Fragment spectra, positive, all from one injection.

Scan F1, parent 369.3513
{"peakList": {"67.0547": [23, "C5H7+"], "71.0841": 49, "81.0691": [57, "C6H9+"], "83.0850": [24, "C6H11+"], "84.0453": 25, "95.0859": [55, "C7H11+"], "109.0998": 54, "121.1022": 20, "123.1171": [25, "C9H15+"], "135.1165": [88, "C10H15+"], "147.1167": [80, "C11H15+"], "161.1328": [91, "C12H17+"], "163.1484": [30, "C12H19+"], "175.1470": [23, "C13H19+ (loss of C14H26)"], "177.0541": 24, "215.1795": [33, "C16H23+ (loss of C11H22)"], "233.2256": [20, "C17H29+ (loss of C10H16)"], "247.2386": 30, "257.2244": 28, "259.2368": 24, "273.2581": [19, "C20H33+ (loss of C7H12)"], "369.3497": [100, "C27H45+ (precursor)"]}}
Result: Precursor ion composition C27H45+; no structure assigned. Retention time: 9.7 min.

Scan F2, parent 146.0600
{"peakList": {"77.0386": [7, "C6H5+ (loss of C3H3NO)"], "91.0544": [23, "C7H7+ (loss of C2HNO)"], "101.0386": [7, "C8H5+ (loss of CH3NO)"], "103.0541": [5, "C8H7+ (loss of HNCO)"], "117.0579": 6, "118.0652": [19, "C8H8N+ (loss of CO)"], "128.0495": [100, "C9H6N+ (loss of H2O)"], "146.0597": [22, "C9H8NO+ (precursor)"]}}
Result: The ion is C9H8NO+. Confidence 1.00. Retention time: 8.4 min.

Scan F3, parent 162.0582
{"peakList": {"41.0392": [9, "C3H5+ (loss of C3H7NO2S)"], "42.0340": [4, "C2H4N+ (loss of C4H8O2S)"], "44.9798": [17, "CHS+ (loss of C5H11NO2)"], "55.0183": 4, "55.0545": 3, "56.0495": 2, "58.0656": [84, "C3H8N+ (loss of C3H4O2S)"], "58.9954": [100, "C2H3S+ (loss of C4H9NO2)"], "68.0497": 3, "70.0292": 3, "70.0652": [8, "C4H8N+ (loss of C2H4O2S)"], "73.0107": [26, "C3H5S+ (loss of C3H7NO2)"], "76.0215": [5, "C2H6NS+ (loss of C4H6O2)"], "82.0645": 3, "86.9903": [26, "C3H3OS+ (loss of C3H9NO)"], "88.0399": 2, "99.0261": [17, "C5H7S+ (loss of CH5NO2)"], "105.0004": [8, "C3H5O2S+ (loss of C3H7N)"], "116.0534": [4, "C5H10NS+ (loss of CH2O2)"], "145.0318": 3}}
Result: The ion is C6H12NO2S+. Likely class: Carboxylic acids and derivatives. Confidence 1.00. Retention time: 8.1 min.

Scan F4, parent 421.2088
{"peakList": {"70.0654": [100, "C4H8N+"], "74.0589": 5, "102.0563": 3, "120.0803": [6, "C8H10N+"], "131.0790": 3, "159.0764": [14, "C6H11N2O3+"], "166.0864": [14, "C9H12NO2+"], "171.1126": [33, "C8H15N2O2+"], "171.1472": 3, "172.1166": 4, "181.0977": 4, "188.0697": [5, "C11H10NO2+"], "199.1075": [30, "C9H15N2O3+"], "223.1069": [12, "C11H15N2O3+ (loss of C9H14N2O3)"], "238.1161": 13, "274.1390": [7, "C11H20N3O5+ (loss of C9H9NO)"], "290.1101": 8, "324.1548": [15, "C15H22N3O5+ (loss of C5H7NO)"], "325.1595": 4, "375.2025": [4, "C19H27N4O4+ (loss of CH2O2)"], "403.1932": 7, "421.2101": [13, "C20H29N4O6+ (precursor)"]}}
Result: C20H29N4O6+; most likely C20H28N4O6 as [M+H]+. No structure assigned. Confidence 0.97. Retention time: 9.9 min.
Structure candidates for C20H28N4O6 [M+H]+, most likely first: 22% CC(O)C(NC(=O)C1CCCN1)C(=O)NCC(=O)NC(Cc1ccccc1)C(=O)O (in silico); 78% something else

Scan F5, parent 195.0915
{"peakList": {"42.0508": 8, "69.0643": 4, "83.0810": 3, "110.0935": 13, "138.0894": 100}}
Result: No annotation. Retention time: 10.2 min.

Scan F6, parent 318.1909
{"peakList": {"55.0543": 2, "60.0811": [32, "C3H10N+"], "79.0536": 2, "83.0855": [26, "C6H11+"], "85.0284": [63, "C4H5O2+"], "111.0799": [16, "C7H11O+"], "121.0640": 2, "129.0904": [6, "C7H13O2+ (loss of C8H15NO4)"], "139.0755": [41, "C8H11O2+ (loss of C7H17NO4)"], "144.1018": [6, "C7H14NO2+ (loss of C8H14O4)"], "157.0856": [100, "C8H13O3+ (loss of C7H15NO3)"], "158.0884": 3, "241.1064": [19, "C12H17O5+ (loss of C3H11NO)"], "318.1905": [60, "C15H28NO6+ (precursor)"]}}
Result: acylcarnitine; CAR 8:1;O2; C15H27NO6; [M+H]+. Only the carbons, unsaturation and extra oxygens of the chain are known. Retention time: 9.9 min.

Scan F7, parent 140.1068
{"peakList": {"41.0390": [12, "C3H5+ (loss of C5H9NO)"], "43.0182": [4, "C2H3O+ (loss of C6H11N)"], "43.0554": 11, "44.0499": [4, "C2H6N+ (loss of C6H8O)"], "55.0180": [12, "C3H3O+ (loss of C5H11N)"], "55.0546": [64, "C4H7+ (loss of C4H7NO)"], "56.0506": 14, "58.0649": [9, "C3H8N+ (loss of C5H6O)"], "67.0543": [7, "C5H7+ (loss of C3H7NO)"], "68.0511": 7, "69.0689": [5, "C5H9+ (loss of C3H5NO)"], "70.0655": [40, "C4H8N+ (loss of C4H6O)"], "72.0808": [35, "C4H10N+ (loss of C4H4O)"], "82.0658": [12, "C5H8N+ (loss of C3H6O)"], "83.0732": 12, "84.0813": [12, "C5H10N+ (loss of C3H4O)"], "94.0652": [11, "C6H8N+ (loss of C2H6O)"], "95.0850": [10, "C7H11+ (loss of CH3NO)"], "96.0815": [12, "C6H10N+ (loss of C2H4O)"], "98.0607": [6, "C5H8NO+ (loss of C3H6)"], "112.1117": [100, "C7H14N+ (loss of CO)"], "140.1062": [99, "C8H14NO+ (precursor)"]}}
Result: The ion is C8H14NO+. Confidence 0.97. Retention time: 8.3 min.

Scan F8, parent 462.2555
{"peakList": {"60.0444": 3, "72.0806": 4, "86.0965": [100, "C5H12N+"], "106.0497": 2, "129.1021": [17, "C6H13N2O+"], "157.0599": 3, "157.0968": [28, "C7H13N2O2+"], "173.1279": [8, "C8H17N2O2+"], "175.0712": 3, "193.0817": [17, "C6H13N2O5+"], "201.1226": [35, "C9H17N2O3+"], "225.1586": [11, "C12H21N2O2+"], "244.1281": 3, "270.1444": [13, "C12H20N3O4+ (loss of C7H16N2O4)"], "270.1801": [28, "C13H24N3O3+ (loss of C6H12N2O5)"], "288.1537": [7, "C12H22N3O5+ (loss of C7H14N2O3)"], "306.1641": [12, "C12H24N3O6+ (loss of C7H12N2O2)"], "312.1893": 5, "339.2000": 3, "357.2117": [12, "C16H29N4O5+ (loss of C3H7NO3)"], "426.2345": 3, "444.2442": 4}}
Result: C19H36N5O8+; most likely C19H35N5O8 as [M+H]+. No structure assigned. Confidence 0.99. Retention time: 9.3 min.

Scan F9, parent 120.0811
{"peakList": {"42.0341": [4, "C2H4N+ (loss of C6H6)"], "55.9351": 21, "56.0490": 2, "59.0722": 2, "65.0396": 9, "66.0421": 3, "74.9283": 4, "77.0390": [51, "C6H5+ (loss of C2H5N)"], "80.0486": [7, "C5H6N+ (loss of C3H4)"], "91.0543": [14, "C7H7+ (loss of CH3N)"], "92.0501": [7, "C6H6N+ (loss of C2H4)"], "93.0688": [11, "C7H9+ (loss of HCN)"], "94.0392": 3, "102.0452": 2, "103.0541": [100, "C8H7+ (loss of NH3)"], "120.0805": [40, "C8H10N+ (precursor)"]}}
Result: The ion is C8H10N+. Confidence 1.00. Retention time: 9.6 min.

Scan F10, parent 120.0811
{"peakList": {"56.0501": 2, "65.0390": [18, "C5H5+ (loss of C3H5N)"], "77.0388": [46, "C6H5+ (loss of C2H5N)"], "80.0500": 2, "91.0539": [26, "C7H7+ (loss of CH3N)"], "92.0504": 9, "93.0694": [12, "C7H9+ (loss of HCN)"], "102.0457": 6, "103.0543": [100, "C8H7+ (loss of NH3)"], "120.0806": [32, "C8H10N+ (precursor)"]}}
Result: The ion is C8H10N+. Confidence 1.00. Retention time: 8.3 min.

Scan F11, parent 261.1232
{"peakList": {"58.0651": [16, "C3H8N+"], "70.0651": [19, "C4H8N+ (loss of C10H9NO3)"], "82.0650": [4, "C5H8N+ (loss of C9H9NO3)"], "84.0811": [14, "C5H10N+ (loss of C9H7NO3)"], "98.0595": [7, "C5H8NO+ (loss of C9H9NO2)"], "110.0599": [7, "C6H8NO+ (loss of C8H9NO2)"], "116.0704": [76, "C5H10NO2+ (loss of C9H7NO)"], "128.0699": [8, "C6H10NO2+ (loss of C8H7NO)"], "130.0646": [37, "C9H8N+ (loss of C5H9NO3)"], "132.0437": [12, "C8H6NO+ (loss of C6H11NO2)"], "132.0804": 3, "146.0600": [8, "C9H8NO+ (loss of C5H9NO2)"], "157.0759": [7, "C10H9N2+ (loss of C4H8O3)"], "158.0593": [100, "C10H8NO+ (loss of C4H9NO2)"], "160.0751": [17, "C10H10NO+ (loss of C4H7NO2)"], "175.0856": [43, "C10H11N2O+ (loss of C4H6O2)"], "176.0703": [6, "C10H10NO2+ (loss of C4H7NO)"], "186.0535": [7, "C11H8NO2+ (loss of C3H9NO)"], "198.0914": 3, "204.0651": [6, "C11H10NO3+ (loss of C3H7N)"], "215.1170": [31, "C13H15N2O+ (loss of CH2O2)"], "261.1223": [44, "C14H17N2O3+ (precursor)"]}}
Result: The ion is C14H17N2O3+. Likely class: Carboxylic acids and derivatives. Confidence 0.91. Retention time: 9.1 min.

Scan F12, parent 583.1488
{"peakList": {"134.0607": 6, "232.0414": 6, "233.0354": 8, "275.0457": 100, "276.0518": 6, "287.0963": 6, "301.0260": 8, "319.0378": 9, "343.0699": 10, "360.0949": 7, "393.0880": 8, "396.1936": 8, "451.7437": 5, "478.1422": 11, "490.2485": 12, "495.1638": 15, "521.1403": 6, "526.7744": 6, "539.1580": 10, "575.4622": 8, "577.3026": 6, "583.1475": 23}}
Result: No confident match or formula. Retention time: 8.9 min.

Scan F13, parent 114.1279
{"peakList": {"41.0392": [32, "C3H5+ (loss of C4H11N)"], "43.0549": [88, "C3H7+ (loss of C4H9N)"], "44.0503": [16, "C2H6N+ (loss of C5H10)"], "53.0395": 3, "55.0549": [100, "C4H7+ (loss of C3H9N)"], "69.0705": [5, "C5H9+ (loss of C2H7N)"], "72.9373": 8, "114.1277": [3, "C7H16N+ (precursor)"]}}
Result: C7H16N+; most likely C7H15N as [M+H]+. No structure assigned. Confidence 0.94. Retention time: 10.2 min.

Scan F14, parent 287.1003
{"peakList": {"106.0254": 1, "123.0524": [57, "C4H8N2NaO+ (loss of C9H8O3)"], "124.0363": 4, "151.0473": [25, "C5H8N2NaO2+ (loss of C8H8O2)"], "152.0315": [23, "C5H7NNaO3+ (loss of C8H9NO)"], "159.0417": 7, "163.0074": 1, "164.8716": 2, "169.0580": [18, "C5H10N2NaO3+ (loss of C8H6O)"], "241.0923": 3, "242.0782": 10, "270.0725": [31, "C13H13NNaO4+ (loss of NH3)"], "287.0996": [100, "C13H16N2NaO4+ (precursor)"]}}
Result: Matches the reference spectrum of Phenylacetylglutamine. Formula C13H16N2O4, ion [M+Na]+, structure c1ccccc1CC(=O)NC(CCC(N)=O)C(=O)O. Isomers are not excluded. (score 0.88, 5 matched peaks). Retention time: 8.8 min.

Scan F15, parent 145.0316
{"peakList": {"43.0551": [5, "C3H7+ (loss of C3H2O2S)"], "44.9800": [100, "CHS+ (loss of C5H8O2)"], "46.9951": [7, "CH3S+ (loss of C5H6O2)"], "55.0179": [10, "C3H3O+ (loss of C3H6OS)"], "55.0552": 5, "55.9345": 4, "57.0330": 4, "57.9359": 5, "58.9953": [5, "C2H3S+ (loss of C4H6O2)"], "60.9382": 3, "68.9430": 5, "71.9288": 5, "72.9367": 7, "73.0106": [56, "C3H5S+ (loss of C3H4O2)"], "75.0260": 4, "80.0504": 4, "85.0098": [6, "C4H5S+ (loss of C2H4O2)"], "88.9329": 10, "98.9875": 4, "99.0254": [9, "C5H7S+ (loss of CH2O2)"], "103.0210": 4, "130.0807": 4}}
Result: The ion is C6H9O2S+. Confidence 0.91. Retention time: 8.2 min.
Structure candidates for C6H8O2S [M+H]+, most likely first: 7% prop-2-enylsulfanyl prop-2-enoate, C=CCSOC(=O)C=C; 5% 3-prop-2-enylsulfanylprop-2-enoic acid, C=CCSC=CC(=O)O; 4% O=C1CCC(C2CS2)O1 (in silico); 84% something else

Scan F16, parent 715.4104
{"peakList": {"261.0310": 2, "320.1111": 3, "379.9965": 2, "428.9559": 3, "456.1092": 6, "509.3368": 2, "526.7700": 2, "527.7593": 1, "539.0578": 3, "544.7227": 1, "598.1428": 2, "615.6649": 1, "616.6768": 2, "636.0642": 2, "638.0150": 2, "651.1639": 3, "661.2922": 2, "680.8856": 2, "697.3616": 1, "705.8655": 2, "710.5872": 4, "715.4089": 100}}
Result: Not annotated. Retention time: 9.2 min.

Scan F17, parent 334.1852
{"peakList": {"58.0648": 2, "97.0287": 2, "127.0393": 2, "154.1220": [6, "C9H16NO+ (loss of C6H12O6)"], "166.1223": [22, "C10H16NO+ (loss of C5H12O6)"], "172.1324": 3, "196.1319": 4, "250.1432": [4, "C14H20NO3+ (loss of CH8O4)"], "262.1421": [13, "C15H20NO3+ (loss of H8O4)"], "280.1532": [10, "C15H22NO4+ (loss of 3 H2O)"], "298.1635": [16, "C15H24NO5+ (loss of 2 H2O)"], "316.1740": [100, "C15H26NO6+ (loss of H2O)"], "317.1781": 6, "334.1855": [21, "C15H28NO7+ (precursor)"]}}
Result: C15H28NO7+; most likely C15H27NO7 as [M+H]+. No structure assigned. Confidence 0.91. Retention time: 8.1 min.

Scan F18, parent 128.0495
{"peakList": {"42.0344": 2, "51.0237": [11, "C4H3+ (loss of C5H3N)"], "51.9409": 3, "55.0545": 4, "70.0646": 3, "75.0230": 22, "77.0388": 68, "84.9459": 2, "101.0388": [100, "C8H5+ (loss of HCN)"], "102.0341": [18, "C7H4N+ (loss of C2H2)"], "128.0496": [62, "C9H6N+ (precursor)"]}}
Result: The ion is C9H6N+. Confidence 1.00. Retention time: 8.4 min.

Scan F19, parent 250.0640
{"peakList": {"65.0383": [21, "C5H5+ (loss of C6H7N3O2S)"], "67.0419": 4, "70.0635": 3, "92.0494": [100, "C6H6N+ (loss of C5H6N2O2S)"], "93.0564": 4, "94.0513": 7, "95.0604": [80, "C5H7N2+ (loss of C6H5NO2S)"], "108.0444": [94, "C6H6NO+ (loss of C5H6N2OS)"], "109.0501": 4, "136.0725": 3, "150.0018": 4, "156.0105": [93, "C6H6NO2S+ (loss of C5H6N2)"], "157.0062": [13, "C5H5N2O2S+ (loss of C6H7N)"], "162.9662": 3, "176.1165": 6, "184.0862": [70, "C11H10N3+ (loss of H2O2S)"], "202.9862": 3, "204.1089": 3, "206.9782": 3, "222.9745": 2, "232.0493": 3, "250.0644": [26, "C11H12N3O2S+ (precursor)"]}}
Result: Putatively Sulfapyridine (C11H11N3O2S, [M+H]+): Nc1ccc(S(=O)(=O)Nc2ccccn2)cc1. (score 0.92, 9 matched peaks). Retention time: 7.7 min.

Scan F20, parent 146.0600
{"peakList": {"77.0387": [6, "C6H5+ (loss of C3H3NO)"], "91.0543": [22, "C7H7+ (loss of C2HNO)"], "101.0387": [6, "C8H5+ (loss of CH3NO)"], "103.0544": [4, "C8H7+ (loss of HNCO)"], "117.0574": 6, "118.0651": [16, "C8H8N+ (loss of CO)"], "128.0495": [100, "C9H6N+ (loss of H2O)"], "146.0598": [23, "C9H8NO+ (precursor)"]}}
Result: The ion is C9H8NO+. Confidence 1.00. Retention time: 8.4 min.

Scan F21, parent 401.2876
{"peakList": {"60.0562": 2, "70.0655": [2, "C4H8N+"], "86.0965": [13, "C5H12N+"], "112.0868": 1, "115.0867": 1, "116.0710": [2, "C5H10NO2+"], "133.0971": 1, "156.1125": [2, "C7H14N3O+"], "158.0919": [4, "C6H12N3O2+"], "175.1187": [35, "C6H15N4O2+"], "176.1208": 1, "199.1800": [10, "C11H23N2O+"], "227.1743": [4, "C12H23N2O2+ (loss of C6H14N4O2)"], "271.1752": [7, "C12H23N4O3+ (loss of C6H14N2O)"], "288.2025": [2, "C12H26N5O3+ (loss of C6H11NO)"], "366.2490": [3, "C18H32N5O3+ (loss of H2O + NH3)"], "384.2594": [4, "C18H34N5O4+ (loss of NH3)"], "401.2865": [100, "C18H37N6O4+ (precursor)"]}}
Result: isoleucylleucylarginine, CCC(C)C(N)C(=O)NC(CC(C)C)C(=O)NC(CCCN=C(N)N)C(=O)O or a close isomer (C18H36N6O4, [M+H]+). Confidence 0.96. Retention time: 9.4 min.
Structure candidates for C18H36N6O4 [M+H]+, most likely first: 30% leucylleucylarginine, CC(C)CC(N)C(=O)NC(CC(C)C)C(=O)NC(CCCN=C(N)N)C(=O)O; 4% isoleucylleucylarginine, CCC(C)C(N)C(=O)NC(CC(C)C)C(=O)NC(CCCN=C(N)N)C(=O)O; 3% leucylisoleucylarginine, CCC(C)C(NC(=O)C(N)CC(C)C)C(=O)NC(CCCN=C(N)N)C(=O)O; 63% something else

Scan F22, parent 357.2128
{"peakList": {"44.0500": [4, "C2H6N+"], "57.0710": 4, "72.0808": 3, "86.0969": [16, "C5H12N+"], "116.0708": [34, "C5H10NO2+"], "127.0837": 6, "129.1008": 4, "157.1329": [39, "C8H17N2O+"], "161.0148": 3, "173.0916": [100, "C7H13N2O3+ (loss of C9H16N2O2)"], "185.1295": 5, "199.1797": 3, "211.0113": 3, "213.0318": 3, "220.1155": 3, "224.0487": 3, "224.1287": 3, "236.0335": 4, "236.1271": 3, "283.7892": 3, "296.1611": 4, "333.1632": 4}}
Result: C16H29N4O5+; most likely C16H28N4O5 as [M+H]+. No structure assigned. Likely class: Polypeptides. Confidence 0.95. Retention time: 9.4 min.
Structure candidates for C16H28N4O5 [M+H]+, most likely first: 10% CC(C)CC(NC(=O)C(C)N)C(=O)NCC(=O)N1CCCC1C(=O)O (in silico); 90% something else

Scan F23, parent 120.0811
{"peakList": {"42.0341": [4, "C2H4N+ (loss of C6H6)"], "65.0384": [23, "C5H5+ (loss of C3H5N)"], "77.0384": [55, "C6H5+ (loss of C2H5N)"], "91.0537": [16, "C7H7+ (loss of CH3N)"], "92.0490": [22, "C6H6N+ (loss of C2H4)"], "93.0689": [10, "C7H9+ (loss of HCN)"], "102.0458": 3, "103.0537": [100, "C8H7+ (loss of NH3)"], "120.0805": [31, "C8H10N+ (precursor)"]}}
Result: The ion is C8H10N+. Confidence 1.00. Retention time: 8.4 min.

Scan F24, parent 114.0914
{"peakList": {"41.0392": [21, "C3H5+ (loss of C3H7NO)"], "42.0344": 2, "43.0546": [18, "C3H7+ (loss of C3H5NO)"], "44.0137": [30, "CH2NO+ (loss of C5H10)"], "44.0502": 8, "55.0182": 2, "55.0546": [13, "C4H7+ (loss of C2H5NO)"], "67.0549": 3, "67.9809": 4, "68.0500": [5, "C4H6N+ (loss of C2H6O)"], "69.0342": [22, "C4H5O+ (loss of C2H7N)"], "69.0699": 11, "69.9970": 7, "70.0644": 3, "72.0808": 2, "72.9373": 10, "79.0544": 17, "86.0602": [79, "C4H8NO+ (loss of C2H4)"], "96.0808": 6, "97.0649": 4, "112.0752": 3, "114.0913": [100, "C6H12NO+ (precursor)"]}}
Result: C6H11NO, [M+H]+: 1-Ethyl-2-pyrrolidinone or an isomer (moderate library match). CCN1CCCC1=O. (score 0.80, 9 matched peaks). Retention time: 7.9 min.

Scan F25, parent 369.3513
{"peakList": {"57.0699": [23, "C4H9+"], "81.0697": [19, "C6H9+"], "83.0854": [12, "C6H11+"], "95.0859": [30, "C7H11+"], "97.1010": [15, "C7H13+"], "109.1009": [39, "C8H13+"], "111.1161": [14, "C8H15+"], "123.1168": [31, "C9H15+"], "133.1010": [18, "C10H13+"], "135.1161": [48, "C10H15+"], "147.1166": [100, "C11H15+"], "149.1328": [13, "C11H17+"], "161.1323": [46, "C12H17+"], "175.1470": [41, "C13H19+ (loss of C14H26)"], "177.0526": 25, "177.1614": 12, "189.1642": [25, "C14H21+ (loss of C13H24)"], "201.1633": [13, "C15H21+ (loss of C12H24)"], "203.1790": [13, "C15H23+ (loss of C12H22)"], "215.1770": 19, "243.2080": 19, "369.3513": [91, "C27H45+ (precursor)"]}}
Result: The ion is C27H45+. Confidence 1.00. Retention time: 9.7 min.

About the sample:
Organism or sample type: Homo sapiens
Mass spectrometer: 6545 Q-TOF LC/MS
Study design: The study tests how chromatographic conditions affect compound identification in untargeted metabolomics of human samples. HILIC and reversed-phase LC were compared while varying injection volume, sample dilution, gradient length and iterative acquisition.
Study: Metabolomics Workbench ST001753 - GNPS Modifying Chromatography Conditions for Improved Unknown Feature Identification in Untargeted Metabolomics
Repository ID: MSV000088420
